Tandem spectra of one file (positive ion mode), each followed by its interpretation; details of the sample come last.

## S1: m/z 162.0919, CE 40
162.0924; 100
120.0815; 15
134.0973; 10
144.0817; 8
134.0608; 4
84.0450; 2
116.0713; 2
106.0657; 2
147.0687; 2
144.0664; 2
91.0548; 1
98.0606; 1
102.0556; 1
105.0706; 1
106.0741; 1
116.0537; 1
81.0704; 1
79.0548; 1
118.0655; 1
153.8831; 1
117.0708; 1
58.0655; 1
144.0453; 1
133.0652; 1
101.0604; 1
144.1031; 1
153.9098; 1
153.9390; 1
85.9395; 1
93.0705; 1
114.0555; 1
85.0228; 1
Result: Ion formula C10H12NO+; adduct and structure open.
Peak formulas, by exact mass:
m/z 58.0655 C3H8N+
m/z 79.0548 C6H7+ (loss of C4H5NO)
m/z 81.0704 C6H9+ (loss of C4H3NO)
m/z 84.0450 C4H6NO+ (loss of C6H6)
m/z 91.0548 C7H7+ (loss of C3H5NO)
m/z 98.0606 C5H8NO+ (loss of C5H4)
m/z 105.0706 C8H9+ (loss of C2H3NO)
m/z 106.0657 C7H8N+ (loss of C3H4O)
m/z 117.0708 C9H9+ (loss of CH3NO)
m/z 118.0655 C8H8N+ (loss of C2H4O)
m/z 120.0815 C8H10N+ (loss of C2H2O)
m/z 133.0652 C9H9O+ (loss of CH3N)
m/z 134.0608 C8H8NO+ (loss of C2H4)
m/z 134.0973 C9H12N+ (loss of CO)
m/z 144.0817 C10H10N+ (loss of H2O)
m/z 147.0687 C9H9NO+•
m/z 162.0924 C10H12NO+ precursor

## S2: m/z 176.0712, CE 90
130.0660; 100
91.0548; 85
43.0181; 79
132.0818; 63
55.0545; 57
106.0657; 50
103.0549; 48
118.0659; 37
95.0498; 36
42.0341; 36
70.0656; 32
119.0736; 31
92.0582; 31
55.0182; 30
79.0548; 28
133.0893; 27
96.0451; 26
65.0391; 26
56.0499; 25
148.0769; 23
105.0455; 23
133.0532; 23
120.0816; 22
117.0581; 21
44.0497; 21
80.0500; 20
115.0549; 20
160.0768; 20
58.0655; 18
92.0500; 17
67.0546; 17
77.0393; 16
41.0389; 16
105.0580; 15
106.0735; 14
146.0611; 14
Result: C10H10NO2+; most likely C10H9NO2 as [M+H]+. No structure assigned.
Peak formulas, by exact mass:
m/z 41.0389 C3H5+
m/z 42.0341 C2H4N+
m/z 43.0181 C2H3O+
m/z 44.0497 C2H6N+
m/z 55.0182 C3H3O+
m/z 55.0545 C4H7+
m/z 56.0499 C3H6N+
m/z 65.0391 C5H5+
m/z 67.0546 C5H7+
m/z 77.0393 C6H5+ (loss of C4H5NO2)
m/z 79.0548 C6H7+ (loss of C4H3NO2)
m/z 80.0500 C5H6N+ (loss of C5H4O2)
m/z 91.0548 C7H7+ (loss of C3H3NO2)
m/z 92.0500 C6H6N+ (loss of C4H4O2)
m/z 95.0498 C6H7O+ (loss of C4H3NO)
m/z 96.0451 C5H6NO+ (loss of C5H4O)
m/z 103.0549 C8H7+ (loss of C2H3NO2)
m/z 106.0657 C7H8N+ (loss of C3H2O2)
m/z 115.0549 C9H7+ (loss of CH3NO2)
m/z 117.0581 C8H7N+•
m/z 118.0659 C8H8N+ (loss of C2H2O2)
m/z 119.0736 C8H9N+•
m/z 120.0816 C8H10N+ (loss of C2O2)
m/z 130.0660 C9H8N+ (loss of CH2O2)
m/z 132.0818 C9H10N+ (loss of CO2)
m/z 133.0532 C8H7NO+•
m/z 146.0611 C9H8NO+ (loss of CH2O)
m/z 148.0769 C9H10NO+ (loss of CO)
Structure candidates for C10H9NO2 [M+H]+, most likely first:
7-Amino-4-methylcoumarin, Cc1cc(=O)oc2cc(N)ccc12 (16%)
2-(1H-pyridin-4-ylidenemethyl)-2H-furan-5-one, O=C1C=CC(C=C2C=CNC=C2)O1 (3%)
other (81%)

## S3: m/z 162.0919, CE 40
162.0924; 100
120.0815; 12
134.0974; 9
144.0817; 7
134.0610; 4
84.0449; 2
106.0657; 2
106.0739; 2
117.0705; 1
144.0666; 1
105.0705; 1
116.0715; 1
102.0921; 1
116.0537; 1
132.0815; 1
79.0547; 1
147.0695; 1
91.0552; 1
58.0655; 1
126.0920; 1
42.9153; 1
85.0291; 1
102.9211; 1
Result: Ion formula C10H12NO+; adduct and structure open.
Peak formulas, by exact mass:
m/z 58.0655 C3H8N+
m/z 79.0547 C6H7+ (loss of C4H5NO)
m/z 84.0449 C4H6NO+ (loss of C6H6)
m/z 91.0552 C7H7+ (loss of C3H5NO)
m/z 105.0705 C8H9+ (loss of C2H3NO)
m/z 106.0657 C7H8N+ (loss of C3H4O)
m/z 117.0705 C9H9+ (loss of CH3NO)
m/z 120.0815 C8H10N+ (loss of C2H2O)
m/z 132.0815 C9H10N+ (loss of CH2O)
m/z 134.0610 C8H8NO+ (loss of C2H4)
m/z 134.0974 C9H12N+ (loss of CO)
m/z 144.0817 C10H10N+ (loss of H2O)
m/z 162.0924 C10H12NO+ precursor

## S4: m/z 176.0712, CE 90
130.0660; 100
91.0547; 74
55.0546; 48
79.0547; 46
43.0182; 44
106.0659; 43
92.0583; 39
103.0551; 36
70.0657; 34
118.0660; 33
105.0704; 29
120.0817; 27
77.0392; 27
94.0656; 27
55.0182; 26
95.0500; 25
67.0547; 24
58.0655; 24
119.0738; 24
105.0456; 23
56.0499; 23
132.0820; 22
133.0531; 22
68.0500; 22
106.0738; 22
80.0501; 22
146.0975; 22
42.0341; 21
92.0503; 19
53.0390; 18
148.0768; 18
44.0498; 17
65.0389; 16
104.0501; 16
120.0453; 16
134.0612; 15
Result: Ion formula C10H10NO2+; adduct and structure open.
Peak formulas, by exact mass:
m/z 42.0341 C2H4N+
m/z 43.0182 C2H3O+
m/z 44.0498 C2H6N+
m/z 53.0390 C4H5+
m/z 55.0182 C3H3O+
m/z 55.0546 C4H7+
m/z 56.0499 C3H6N+
m/z 65.0389 C5H5+
m/z 67.0547 C5H7+
m/z 68.0500 C4H6N+
m/z 77.0392 C6H5+ (loss of C4H5NO2)
m/z 79.0547 C6H7+ (loss of C4H3NO2)
m/z 80.0501 C5H6N+ (loss of C5H4O2)
m/z 91.0547 C7H7+ (loss of C3H3NO2)
m/z 92.0503 C6H6N+ (loss of C4H4O2)
m/z 94.0656 C6H8N+ (loss of C4H2O2)
m/z 95.0500 C6H7O+ (loss of C4H3NO)
m/z 103.0551 C8H7+ (loss of C2H3NO2)
m/z 104.0501 C7H6N+ (loss of C3H4O2)
m/z 105.0704 C8H9+ (loss of C2HNO2)
m/z 106.0659 C7H8N+ (loss of C3H2O2)
m/z 118.0660 C8H8N+ (loss of C2H2O2)
m/z 119.0738 C8H9N+•
m/z 120.0453 C7H6NO+ (loss of C3H4O)
m/z 120.0817 C8H10N+ (loss of C2O2)
m/z 130.0660 C9H8N+ (loss of CH2O2)
m/z 132.0820 C9H10N+ (loss of CO2)
m/z 133.0531 C8H7NO+•
m/z 134.0612 C8H8NO+ (loss of C2H2O)
m/z 148.0768 C9H10NO+ (loss of CO)

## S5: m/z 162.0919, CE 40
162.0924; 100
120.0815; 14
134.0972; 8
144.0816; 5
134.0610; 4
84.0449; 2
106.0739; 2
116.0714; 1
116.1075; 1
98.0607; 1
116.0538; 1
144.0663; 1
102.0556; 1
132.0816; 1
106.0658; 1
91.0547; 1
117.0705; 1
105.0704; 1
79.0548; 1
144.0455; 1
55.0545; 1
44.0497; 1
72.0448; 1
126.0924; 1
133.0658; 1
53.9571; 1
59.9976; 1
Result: Ion formula C10H12NO+; adduct and structure open.
Peak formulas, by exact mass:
m/z 44.0497 C2H6N+
m/z 55.0545 C4H7+
m/z 72.0448 C3H6NO+ (loss of C7H6)
m/z 79.0548 C6H7+ (loss of C4H5NO)
m/z 84.0449 C4H6NO+ (loss of C6H6)
m/z 91.0547 C7H7+ (loss of C3H5NO)
m/z 98.0607 C5H8NO+ (loss of C5H4)
m/z 105.0704 C8H9+ (loss of C2H3NO)
m/z 106.0658 C7H8N+ (loss of C3H4O)
m/z 117.0705 C9H9+ (loss of CH3NO)
m/z 120.0815 C8H10N+ (loss of C2H2O)
m/z 132.0816 C9H10N+ (loss of CH2O)
m/z 133.0658 C9H9O+ (loss of CH3N)
m/z 134.0610 C8H8NO+ (loss of C2H4)
m/z 134.0972 C9H12N+ (loss of CO)
m/z 144.0816 C10H10N+ (loss of H2O)
m/z 162.0924 C10H12NO+ precursor

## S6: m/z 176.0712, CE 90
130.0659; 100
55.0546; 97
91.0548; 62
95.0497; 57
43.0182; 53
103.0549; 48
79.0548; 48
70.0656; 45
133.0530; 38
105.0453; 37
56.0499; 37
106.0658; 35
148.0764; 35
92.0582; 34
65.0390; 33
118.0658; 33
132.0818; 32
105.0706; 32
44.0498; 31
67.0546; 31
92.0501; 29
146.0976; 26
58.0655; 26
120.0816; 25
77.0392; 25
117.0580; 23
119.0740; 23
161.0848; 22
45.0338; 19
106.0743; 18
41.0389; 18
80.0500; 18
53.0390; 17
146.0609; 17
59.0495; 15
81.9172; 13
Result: C10H10NO2+; most likely C10H9NO2 as [M+H]+. No structure assigned.
Peak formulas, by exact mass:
m/z 41.0389 C3H5+
m/z 43.0182 C2H3O+
m/z 44.0498 C2H6N+
m/z 45.0338 C2H5O+
m/z 53.0390 C4H5+
m/z 55.0546 C4H7+
m/z 56.0499 C3H6N+
m/z 65.0390 C5H5+
m/z 67.0546 C5H7+
m/z 77.0392 C6H5+ (loss of C4H5NO2)
m/z 79.0548 C6H7+ (loss of C4H3NO2)
m/z 80.0500 C5H6N+ (loss of C5H4O2)
m/z 91.0548 C7H7+ (loss of C3H3NO2)
m/z 92.0501 C6H6N+ (loss of C4H4O2)
m/z 95.0497 C6H7O+ (loss of C4H3NO)
m/z 103.0549 C8H7+ (loss of C2H3NO2)
m/z 105.0706 C8H9+ (loss of C2HNO2)
m/z 106.0658 C7H8N+ (loss of C3H2O2)
m/z 117.0580 C8H7N+•
m/z 118.0658 C8H8N+ (loss of C2H2O2)
m/z 119.0740 C8H9N+•
m/z 120.0816 C8H10N+ (loss of C2O2)
m/z 130.0659 C9H8N+ (loss of CH2O2)
m/z 132.0818 C9H10N+ (loss of CO2)
m/z 133.0530 C8H7NO+•
m/z 146.0609 C9H8NO+ (loss of CH2O)
m/z 148.0764 C9H10NO+ (loss of CO)

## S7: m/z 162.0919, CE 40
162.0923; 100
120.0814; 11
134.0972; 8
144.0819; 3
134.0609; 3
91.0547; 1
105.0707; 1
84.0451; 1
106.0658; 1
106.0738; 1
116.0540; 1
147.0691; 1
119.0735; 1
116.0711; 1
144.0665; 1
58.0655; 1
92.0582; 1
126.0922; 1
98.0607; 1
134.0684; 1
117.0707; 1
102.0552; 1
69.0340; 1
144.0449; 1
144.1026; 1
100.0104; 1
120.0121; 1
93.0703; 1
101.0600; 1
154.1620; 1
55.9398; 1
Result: Ion formula C10H12NO+; adduct and structure open.
Peak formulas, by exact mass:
m/z 58.0655 C3H8N+
m/z 69.0340 C4H5O+ (loss of C6H7N)
m/z 84.0451 C4H6NO+ (loss of C6H6)
m/z 91.0547 C7H7+ (loss of C3H5NO)
m/z 93.0703 C7H9+ (loss of C3H3NO)
m/z 98.0607 C5H8NO+ (loss of C5H4)
m/z 105.0707 C8H9+ (loss of C2H3NO)
m/z 106.0658 C7H8N+ (loss of C3H4O)
m/z 117.0707 C9H9+ (loss of CH3NO)
m/z 120.0814 C8H10N+ (loss of C2H2O)
m/z 134.0609 C8H8NO+ (loss of C2H4)
m/z 134.0972 C9H12N+ (loss of CO)
m/z 144.0819 C10H10N+ (loss of H2O)
m/z 162.0923 C10H12NO+ precursor

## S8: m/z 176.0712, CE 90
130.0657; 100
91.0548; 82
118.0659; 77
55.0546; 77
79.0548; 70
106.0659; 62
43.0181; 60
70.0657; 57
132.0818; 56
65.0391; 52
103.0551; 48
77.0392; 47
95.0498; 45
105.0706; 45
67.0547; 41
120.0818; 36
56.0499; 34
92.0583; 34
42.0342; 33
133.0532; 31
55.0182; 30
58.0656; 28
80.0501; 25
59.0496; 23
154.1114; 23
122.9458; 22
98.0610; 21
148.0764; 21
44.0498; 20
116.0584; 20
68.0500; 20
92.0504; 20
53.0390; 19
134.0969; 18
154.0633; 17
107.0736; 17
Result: Ion formula C10H10NO2+; adduct and structure open.
Peak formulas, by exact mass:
m/z 42.0342 C2H4N+
m/z 43.0181 C2H3O+
m/z 44.0498 C2H6N+
m/z 53.0390 C4H5+
m/z 55.0182 C3H3O+
m/z 55.0546 C4H7+
m/z 56.0499 C3H6N+
m/z 65.0391 C5H5+
m/z 67.0547 C5H7+
m/z 68.0500 C4H6N+
m/z 77.0392 C6H5+ (loss of C4H5NO2)
m/z 79.0548 C6H7+ (loss of C4H3NO2)
m/z 80.0501 C5H6N+ (loss of C5H4O2)
m/z 91.0548 C7H7+ (loss of C3H3NO2)
m/z 92.0504 C6H6N+ (loss of C4H4O2)
m/z 95.0498 C6H7O+ (loss of C4H3NO)
m/z 103.0551 C8H7+ (loss of C2H3NO2)
m/z 105.0706 C8H9+ (loss of C2HNO2)
m/z 106.0659 C7H8N+ (loss of C3H2O2)
m/z 107.0736 C7H9N+•
m/z 118.0659 C8H8N+ (loss of C2H2O2)
m/z 120.0818 C8H10N+ (loss of C2O2)
m/z 130.0657 C9H8N+ (loss of CH2O2)
m/z 132.0818 C9H10N+ (loss of CO2)
m/z 133.0532 C8H7NO+•
m/z 148.0764 C9H10NO+ (loss of CO)

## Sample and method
MS platform: Thermo Orbitrap Exploris 480
Study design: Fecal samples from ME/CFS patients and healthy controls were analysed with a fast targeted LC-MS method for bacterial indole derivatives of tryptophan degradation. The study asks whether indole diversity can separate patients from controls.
This injection: extract: 50% methanol, C18 solid phase extraction; clinical group: healthy control; material: feces; chromatography: Reversed phase; CORTECS UPLC T3 (50 x 2.1mm, 1.6um); condition: Control
Study: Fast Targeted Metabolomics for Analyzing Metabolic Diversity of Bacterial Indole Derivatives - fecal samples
